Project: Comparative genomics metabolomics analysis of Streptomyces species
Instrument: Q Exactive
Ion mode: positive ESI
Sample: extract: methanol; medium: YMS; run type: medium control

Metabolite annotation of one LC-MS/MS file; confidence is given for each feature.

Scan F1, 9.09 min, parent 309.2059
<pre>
79.055(23) <C6H7+>
81.070(51) <C6H9+>
91.055(20) <C7H7+>
93.070(33) <C7H9+>
95.050(19) <C6H7O+>
95.086(26) <C7H11+>
99.081(35) <C6H11O+>
105.070(21) <C8H9+>
107.086(21) <C8H11+>
109.065(22) <C7H9O+>
117.091(100) <C6H13O2+>
119.086(15) <C9H11+>
121.065(18) <C8H9O+>
121.101(17) <C9H13+>
123.081(18) <C8H11O+>
175.133(15) <C9H19O3+>
231.029(39)
245.070(15)
251.125(27)
273.185(24) <C18H25O2+ (2 H2O lost)>
277.116(21)
291.196(48) <C18H27O3+ (H2O lost)>
</pre>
Composition C18H29O4+; not identified further. (p = 1.00)

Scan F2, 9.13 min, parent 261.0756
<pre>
70.066(15)
79.055(26) <C6H7+>
91.055(15) <C7H7+>
93.070(16) <C7H9+>
95.086(33)
105.070(29) <C8H9+>
109.065(26) <C7H9O+>
120.081(16)
123.081(88)
151.075(43)
161.060(16) <C10H9O2+>
163.039(100) <C9H7O3+ (C5H6O2 lost)>
165.018(14) <C8H5O4+ (C6H8O lost)>
189.091(32) <C12H13O2+ (C2O3 lost)>
191.034(48) <C10H7O4+ (C4H6O lost)>
193.050(15) <C10H9O4+ (C4H4O lost)>
199.075(24) <C13H11O2+ (CH2O3 lost)>
201.091(17)
217.086(53) <C13H13O3+ (CO2 lost)>
221.045(14) <C11H9O5+ (C3H4 lost)>
221.071(36)
245.081(57)
</pre>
Ion C14H13O5+; neutral C14H12O5, RDBE 9; structure open.

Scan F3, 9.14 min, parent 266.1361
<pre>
78.034(3) <C5H4N+>
88.040(12) <C3H6NO2+>
91.055(19) <C7H7+>
102.055(30) <C4H8NO2+>
106.029(2) <C6H4NO+>
114.055(1)
120.081(3) <C8H10N+>
121.065(4) <C8H9O+>
136.076(7) <C8H10NO+>
146.060(2) <C9H8NO+>
148.060(17) <C5H10NO4+>
204.136(21) <C11H19NNaO+ (CH2O3 lost)>
206.081(4)
220.099(4)
220.131(38) <C11H19NNaO2+ (CH2O2 lost)>
233.941(3)
234.113(2)
247.957(9)
248.090(2)
248.126(5) <C12H19NNaO3+ (H2O lost)>
251.951(1)
266.136(100) <precursor>
</pre>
Ion C12H21NNaO4+, likely [M+Na]+ of C12H21NO4; structure open. (p = 0.94)

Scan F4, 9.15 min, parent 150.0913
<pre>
79.055(16) <C6H7+ (C3H5NO lost)>
81.071(9) <C6H9+ (C3H3NO lost)>
82.066(22) <C5H8N+ (C4H4O lost)>
83.050(12) <C5H7O+ (C4H5N lost)>
88.005(17)
91.055(14) <C7H7+ (C2H5NO lost)>
93.058(100) <C6H7N+•>
95.050(12) <C6H7O+ (C3H5N lost)>
96.045(59) <C5H6NO+ (C4H6 lost)>
96.081(10) <C6H10N+ (C3H2O lost)>
97.010(9)
106.065(11) <C7H8N+ (C2H4O lost)>
107.049(33) <C7H7O+ (C2H5N lost)>
107.086(15) <C8H11+ (HNCO lost)>
109.102(16)
110.060(38) <C6H8NO+ (C3H4 lost)>
120.045(31) <C7H6NO+ (C2H6 lost)>
124.076(52) <C7H10NO+ (C2H2 lost)>
125.060(10)
134.060(47) <C8H8NO+ (CH4 lost)>
135.044(9)
135.080(13)
</pre>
Composition C9H12NO+; not identified further. (p = 1.00)

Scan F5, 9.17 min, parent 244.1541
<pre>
70.066(6) <C4H8N+>
86.097(39) <C5H12N+>
87.045(22) <C4H7O2+>
98.061(3)
100.040(28) <C4H6NO2+>
109.101(3)
115.039(100) <C5H7O3+>
120.081(5) <C8H10N+>
121.084(6)
128.143(15) <C8H18N+>
132.102(4) <C6H14NO2+>
140.017(7)
168.102(20) <C9H14NO2+ (C3H8O2 lost)>
186.092(6)
186.113(3)
200.038(8)
200.107(4)
200.128(23) <C10H18NO3+ (C2H4O lost)>
214.107(16) <C10H16NO4+ (C2H6 lost)>
215.076(6)
228.102(18)
228.159(7)
</pre>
Composition C12H22NO4+; not identified further. (p = 0.98)

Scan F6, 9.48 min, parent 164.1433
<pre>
81.070(4) <C6H9+ (C5H9N lost)>
91.055(3)
105.070(9) <C8H9+ (C3H9N lost)>
107.086(28) <C8H11+ (C3H7N lost)>
108.081(5) <C7H10N+ (C4H8 lost)>
109.101(91) <C8H13+ (C3H5N lost)>
119.086(8) <C9H11+ (C2H7N lost)>
122.097(5) <C8H12N+ (C3H6 lost)>
147.117(16) <C11H15+ (NH3 lost)>
164.143(100) <precursor>
</pre>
Composition C11H18N+; not identified further. (p = 0.99)

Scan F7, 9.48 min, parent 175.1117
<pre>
79.055(6) <C6H7+ (C6H8O lost)>
91.055(21) <C7H7+ (C5H8O lost)>
93.070(7) <C7H9+ (C5H6O lost)>
105.070(51) <C8H9+ (C4H6O lost)>
107.086(5) <C8H11+ (C4H4O lost)>
117.070(6) <C9H9+ (C3H6O lost)>
119.086(67) <C9H11+ (C3H4O lost)>
121.101(5) <C9H13+ (C3H2O lost)>
129.070(11) <C10H9+ (C2H6O lost)>
131.086(7) <C10H11+ (C2H4O lost)>
133.065(6) <C9H9O+ (C3H6 lost)>
133.101(23) <C10H13+ (C2H2O lost)>
142.078(19) <C11H10+•>
145.065(6) <C10H9O+ (C2H6 lost)>
145.101(5) <C11H13+ (CH2O lost)>
147.081(11) <C10H11O+ (C2H4 lost)>
147.092(17)
147.117(53) <C11H15+ (CO lost)>
148.076(7)
157.101(35) <C12H13+ (H2O lost)>
160.088(14) <C11H12O+•>
175.110(100) <precursor>
</pre>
Composition C12H15O+; not identified further. (p = 1.00)

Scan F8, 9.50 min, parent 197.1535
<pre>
79.055(9) <C6H7+>
81.070(49) <C6H9+>
83.086(11) <C6H11+>
85.065(100) <C5H9O+>
93.070(14) <C7H9+>
95.050(12) <C6H7O+>
95.086(99) <C7H11+>
109.065(56) <C7H9O+ (C5H12O lost)>
109.101(63) <C8H13+ (C4H8O2 lost)>
111.081(24) <C7H11O+ (C5H10O lost)>
112.076(26)
113.060(9) <C6H9O2+ (C6H12 lost)>
113.079(23)
119.086(15) <C9H11+ (C3H10O2 lost)>
121.101(19) <C9H13+ (C3H8O2 lost)>
123.081(14) <C8H11O+ (C4H10O lost)>
123.117(37) <C9H15+ (C3H6O2 lost)>
124.120(32)
137.096(31) <C9H13O+ (C3H8O lost)>
151.148(34) <C11H19+ (CH2O2 lost)>
152.151(27)
179.143(16) <C12H19O+ (H2O lost)>
</pre>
Composition C12H21O2+; not identified further. (p = 1.00)

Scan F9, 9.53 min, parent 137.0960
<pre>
79.055(10) <C6H7+ (C3H6O lost)>
81.034(6) <C5H5O+ (C4H8 lost)>
81.070(49) <C6H9+ (C3H4O lost)>
91.055(14) <C7H7+ (C2H6O lost)>
92.058(2)
93.070(10) <C7H9+ (C2H4O lost)>
95.050(9) <C6H7O+ (C3H6 lost)>
95.086(63) <C7H11+ (C2H2O lost)>
107.086(6) <C8H11+ (CH2O lost)>
109.065(11) <C7H9O+ (C2H4 lost)>
109.102(60) <C8H13+ (CO lost)>
119.086(9) <C9H11+ (H2O lost)>
122.036(3)
122.073(8) <C8H10O+•>
137.096(100) <precursor>
</pre>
Composition C9H13O+; not identified further. (p = 1.00) Co-elutes with F8, which gives this ion as a fragment: possibly formed in the source.

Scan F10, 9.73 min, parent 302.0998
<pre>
72.081(5) <C4H10N+>
74.061(4) <C3H8NO+>
81.070(3) <C6H9+>
83.086(4) <C6H11+>
86.097(8) <C5H12N+>
91.055(3) <C7H7+>
93.071(3) <C7H9+>
100.040(5) <C4H6NO2+>
105.070(3) <C8H9+>
120.081(5) <C8H10N+>
121.065(4) <C8H9O+>
137.023(3) <C7H5O3+>
142.063(4) <C8H9NNa+>
149.132(3) <C11H17+>
155.032(31) <C5H8NaO4+>
175.123(7)
177.138(3)
242.081(3) <C14H12NO3+ (H5NaO2 lost)>
242.248(4)
256.179(4)
284.185(12)
302.100(100) <precursor>
</pre>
Ion C14H17NNaO5+, likely [M+Na]+ of C14H17NO5; structure open. Likely class: Carboxylic acids and derivatives. (p = 0.99)

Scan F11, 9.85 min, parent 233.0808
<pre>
93.070(13) <C7H9+>
95.086(13)
105.070(29) <C8H9+>
107.086(19)
109.065(14) <C7H9O+>
109.101(12)
119.086(23) <C9H11+>
121.101(13)
133.065(17) <C9H9O+>
133.101(25) <C10H13+ (C3O4 lost)>
135.044(52) <C8H7O2+ (C5H6O2 lost)>
137.060(12) <C8H9O2+ (C5H4O2 lost)>
161.060(21) <C10H9O2+ (C3H4O2 lost)>
161.096(30) <C11H13O+ (C2O3 lost)>
165.055(13) <C9H9O3+ (C4H4O lost)>
175.112(18)
175.148(14)
179.070(26) <C10H11O3+ (C3H2O lost)>
191.034(100) <C10H7O4+ (C3H6 lost)>
193.050(12) <C10H9O4+ (C3H4 lost)>
207.065(81) <C11H11O4+ (C2H2 lost)>
217.158(26)
</pre>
Composition C13H13O4+; not identified further. (p = 1.00).
Chance of each structure for C13H14O5 [M+H-H2O]+: Citrinin, CC1=C2C(=COC(C)C2C)C(=O)C(C(=O)O)=C1O 17% | other 83%

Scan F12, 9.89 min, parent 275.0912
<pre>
71.086(24)
79.055(61) <C6H7+>
81.070(66) <C6H9+>
91.055(34) <C7H7+>
93.070(100) <C7H9+>
95.050(18) <C6H7O+>
95.086(54) <C7H11+>
99.081(20)
105.070(32) <C8H9+>
107.086(66) <C8H11+>
109.101(28)
119.086(26) <C9H11+>
121.101(43)
133.101(27)
135.117(44)
147.117(29)
149.132(30)
151.112(18)
161.132(21)
163.112(21)
193.050(25) <C10H9O4+ (C5H6O lost)>
259.206(27)
</pre>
Best ion formula, uncertain: C15H15O5+. (p = 0.85)

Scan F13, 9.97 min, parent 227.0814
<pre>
79.055(1) <C6H7+>
81.070(2)
83.086(2)
86.097(2)
93.070(1)
95.086(2)
97.102(1)
107.086(1)
111.044(1) <C6H7O2+>
121.101(1)
122.105(1)
149.096(1)
154.065(2) <C11H8N+ (C2H3NO2 lost)>
157.076(7) <C10H9N2+ (C3H2O2 lost)>
164.152(2)
181.076(13) <C12H9N2+ (CH2O2 lost)>
181.178(3)
182.060(1) <C12H8NO+ (CH3NO lost)>
185.071(4) <C11H9N2O+ (C2H2O lost)>
199.087(1) <C12H11N2O+ (CO lost)>
209.071(10) <C13H9N2O+ (H2O lost)>
227.081(100) <precursor>
</pre>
Ion C13H11N2O2+, likely [M+H]+ of C13H10N2O2; structure open. (p = 0.93).
Chance of each structure for C13H10N2O2 [M+H]+: Sphecoline G, CC(=O)c1nc(O)cc2c1[nH]c1ccccc12 7% | 9-aminoacridine-1,3-diol, Nc1c2ccccc2nc2cc(O)cc(O)c12 5% | other 88%

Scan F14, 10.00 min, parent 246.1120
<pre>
72.081(7) <C4H10N+>
86.097(65)
91.055(10) <C7H7+>
120.081(5) <C8H10N+>
121.065(5) <C8H9O+>
130.065(4)
132.102(12)
146.117(4)
158.096(6) <C11H12N+ (C3H4O3 lost)>
184.076(5) <C12H10NO+ (C2H6O2 lost)>
186.091(100) <C12H12NO+ (C2H4O2 lost)>
186.148(6)
200.107(5) <C13H14NO+ (CH2O2 lost)>
200.164(22)
218.117(6) <C13H16NO2+ (CO lost)>
246.112(14) <precursor>
</pre>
Best ion formula, uncertain: C14H16NO3+. (p = 0.76)

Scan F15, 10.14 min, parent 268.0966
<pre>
81.034(4) <C5H5O+>
103.055(3) <C8H7+>
107.049(7) <C7H7O+>
121.065(5) <C8H9O+>
130.066(3) <C9H8N+>
131.049(12) <C9H7O+>
136.062(14)
144.081(4) <C10H10N+>
158.060(7) <C10H8NO+>
162.091(3)
180.081(27) <C13H10N+ (C3H4O3 lost)>
181.089(2)
194.097(26) <C14H12N+ (C2H2O3 lost)>
208.076(3) <C14H10NO+ (C2H4O2 lost)>
209.084(20) <C14H11NO+•>
222.091(67) <C15H12NO+ (CH2O2 lost)>
222.128(3)
223.099(4)
241.134(2)
250.086(4) <C16H12NO2+ (H2O lost)>
250.187(4)
268.097(100) <precursor>
</pre>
Ion C16H14NO3+, likely [M+H]+ of C16H13NO3; structure open. (p = 0.82)

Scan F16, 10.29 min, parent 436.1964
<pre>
71.050(4)
79.055(4)
81.070(13) <C6H9+>
93.070(9) <C7H9+>
105.070(3)
107.086(10) <C8H11+>
121.029(100) <C7H5O2+>
135.117(15) <C10H15+>
153.127(25) <C10H17O+>
266.066(6) <C12H12NO6+>
336.251(10)
</pre>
Composition C22H30NO8+; not identified further. Likely class: Carboxylic acids and derivatives. (p = 0.95)

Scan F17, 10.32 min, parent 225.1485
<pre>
79.055(9) <C6H7+>
81.070(41) <C6H9+>
83.086(9) <C6H11+>
85.065(21) <C5H9O+>
91.055(8) <C7H7+>
93.070(13) <C7H9+>
95.086(74) <C7H11+>
97.065(11) <C6H9O+>
105.070(15) <C8H9+>
107.086(10) <C8H11+>
109.065(100) <C7H9O+>
109.102(40) <C8H13+>
111.081(9) <C7H11O+>
119.086(25) <C9H11+>
121.101(22) <C9H13+>
123.081(14) <C8H11O+>
123.117(10) <C9H15+>
133.101(14) <C10H13+ (C3H8O3 lost)>
137.096(11) <C9H13O+ (C4H8O2 lost)>
161.132(14) <C12H17+ (CH2O2 + H2O lost)>
179.143(8) <C12H19O+ (CH2O2 lost)>
225.146(11)
</pre>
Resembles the [M+H-H2O]+ spectrum of Dodecanedioic acid (O=C(O)CCCCCCCCCCC(=O)O, m/z 213.1485); the precursor differs by +C. Ion formula C13H21O3+. The formula is firmer than the structure.

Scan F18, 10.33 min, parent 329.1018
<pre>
79.055(6) <C6H7+>
81.070(11) <C6H9+>
91.055(8) <C7H7+>
95.086(10) <C7H11+>
105.070(18) <C8H9+>
107.049(6) <C7H7O+>
133.065(6) <C9H9O+>
137.060(6) <C8H9O2+>
177.055(15) <C10H9O3+>
181.050(7) <C9H9O4+>
191.034(8) <C10H7O4+>
205.049(7) <C11H9O4+>
207.065(14) <C11H11O4+>
233.081(9) <C13H13O4+ (C5H4O2 lost)>
235.060(18) <C12H11O5+ (C6H6O lost)>
257.081(8) <C15H13O4+ (C3H4O2 lost)>
268.073(8) <C16H12O4+•>
283.060(26) <C16H11O5+ (C2H6O lost)>
285.075(9) <C16H13O5+ (C2H4O lost)>
299.054(13)
311.064(6)
329.102(100) <precursor>
</pre>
Best formula C18H16O6 as [M+H]+; not identified further.

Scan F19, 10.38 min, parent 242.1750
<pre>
81.070(37) <C6H9+>
85.065(36) <C5H9O+>
93.070(7) <C7H9+>
95.050(8) <C6H7O+>
95.086(100) <C7H11+>
97.065(8) <C6H9O+>
105.070(10) <C8H9+>
107.086(8) <C8H11+>
109.065(78) <C7H9O+>
109.102(46) <C8H13+>
111.081(12) <C7H11O+>
112.076(26)
119.086(22) <C9H11+>
121.101(27) <C9H13+>
123.081(10) <C8H11O+>
123.117(22) <C9H15+>
133.101(10) <C10H13+>
137.096(13) <C9H13O+>
151.148(34) <C11H19+ (C2H5NO3 lost)>
161.132(30) <C12H17+ (CH7NO3 lost)>
179.143(22) <C12H19O+ (CH5NO2 lost)>
225.148(74) <C13H21O3+ (NH3 lost)>
</pre>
Composition C13H24NO3+; not identified further. (p = 1.00)

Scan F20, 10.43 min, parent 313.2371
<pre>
71.086(41) <C5H11+>
79.055(14) <C6H7+>
81.070(28) <C6H9+>
83.086(12) <C6H11+>
93.070(22) <C7H9+>
95.086(21) <C7H11+>
97.102(12) <C7H13+>
99.081(44) <C6H11O+>
105.070(11) <C8H9+>
107.086(18) <C8H11+>
109.102(18) <C8H13+>
121.101(12) <C9H13+>
127.112(13) <C8H15O+>
135.117(15) <C10H15+>
141.127(65)
145.101(11) <C11H13+>
151.112(14) <C10H15O+>
161.132(15) <C12H17+>
163.112(19) <C11H15O+>
169.122(26) <C10H17O2+>
277.216(63) <C18H29O2+ (2 H2O lost)>
295.227(100) <C18H31O3+ (H2O lost)>
</pre>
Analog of FA 18:2;O; mass difference +15.9949, +O. Formula C18H32O4, [M+H]+. Most simply an extra oxygen (hydroxylated or oxidized form), position undetermined. The scaffold is a hypothesis.

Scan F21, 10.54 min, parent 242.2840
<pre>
71.086(22) <C5H11+>
74.097(7) <C4H12N+>
81.070(3)
85.065(1)
85.102(15) <C6H13+>
95.086(3)
99.117(1)
109.065(2)
109.102(2)
121.101(1)
123.117(12)
151.112(1)
151.148(1)
182.096(1)
225.148(1)
242.284(100) <precursor>
</pre>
Composition C16H36N+; not identified further. Likely class: Organonitrogen compounds. (p = 1.00)

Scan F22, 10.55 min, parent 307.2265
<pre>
79.055(43) <C6H7+>
81.070(71) <C6H9+>
91.055(74) <C7H7+>
93.070(67) <C7H9+>
95.086(70) <C7H11+>
105.070(57) <C8H9+>
107.086(49) <C8H11+>
109.102(37) <C8H13+>
119.086(47) <C9H11+>
121.101(40) <C9H13+>
123.081(36) <C8H11O+>
125.096(31) <C8H13O+>
130.065(35)
133.101(35) <C10H13+>
138.055(69)
147.117(32) <C11H15+>
156.081(77)
166.050(32)
273.185(46) <C18H25O2+ (CH6O lost)>
277.097(36)
277.216(36) <C18H29O2+ (CH2O lost)>
291.196(100) <C18H27O3+ (CH4 lost)>
</pre>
Composition C19H31O3+; not identified further. (p = 1.00)

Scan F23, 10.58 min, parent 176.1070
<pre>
91.055(31) <C7H7+ (C4H7NO lost)>
93.070(14) <C7H9+ (C4H5NO lost)>
94.066(8) <C6H8N+ (C5H6O lost)>
105.070(20) <C8H9+ (C3H5NO lost)>
117.058(12) <C8H7N+•>
117.070(9) <C9H9+ (C2H5NO lost)>
118.065(12) <C8H8N+ (C3H6O lost)>
119.049(35) <C8H7O+ (C3H7N lost)>
119.073(8)
122.061(23) <C7H8NO+ (C4H6 lost)>
122.105(8)
132.044(9) <C8H6NO+ (C3H8 lost)>
132.081(100) <C9H10N+ (C2H4O lost)>
134.096(72) <C9H12N+ (C2H2O lost)>
135.068(12) <C8H9NO+•>
136.076(12) <C8H10NO+ (C3H4 lost)>
144.053(12)
149.083(10) <C9H11NO+•>
150.063(16)
150.128(17)
155.060(16)
160.075(42) <C10H10NO+ (CH4 lost)>
</pre>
Composition C11H14NO+; not identified further. (p = 1.00)

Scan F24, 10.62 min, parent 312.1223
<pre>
94.042(9)
95.050(25) <C6H7O+>
130.065(7) <C9H8N+>
167.073(4)
180.081(100) <C13H10N+>
182.096(4)
191.073(4)
194.096(19) <C14H12N+>
196.112(3)
200.107(6) <C13H14NO+>
202.086(4) <C12H12NO2+>
206.096(12) <C15H12N+>
209.083(17) <C14H11NO+•>
220.076(8) <C15H10NO+ (C3H8O3 lost)>
222.091(59) <C15H12NO+ (C3H6O3 lost)>
223.099(51) <C15H13NO+•>
224.107(8) <C15H14NO+ (C3H4O3 lost)>
234.091(19) <C16H12NO+ (C2H6O3 lost)>
252.102(14) <C16H14NO2+ (C2H4O2 lost)>
262.086(3)
294.113(9) <C18H16NO3+ (H2O lost)>
312.123(63) <precursor>
</pre>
Composition C18H18NO4+; not identified further. (p = 1.00)

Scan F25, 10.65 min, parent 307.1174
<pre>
135.044(8) <C8H7O2+>
177.091(5) <C11H13O2+>
187.075(5) <C12H11O2+>
191.034(42) <C10H7O4+>
205.086(9) <C12H13O3+>
215.070(6) <C13H11O3+ (C3H8O3 lost)>
233.081(100) <C13H13O4+ (C3H6O2 lost)>
249.076(9) <C13H13O5+ (C3H6O lost)>
257.081(5) <C15H13O4+ (CH6O2 lost)>
275.091(11) <C15H15O5+ (CH4O lost)>
</pre>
Ion C16H19O6+, likely [M+H]+ of C16H18O6; structure open. Likely class: Isocoumarins and derivatives. (p = 0.92)
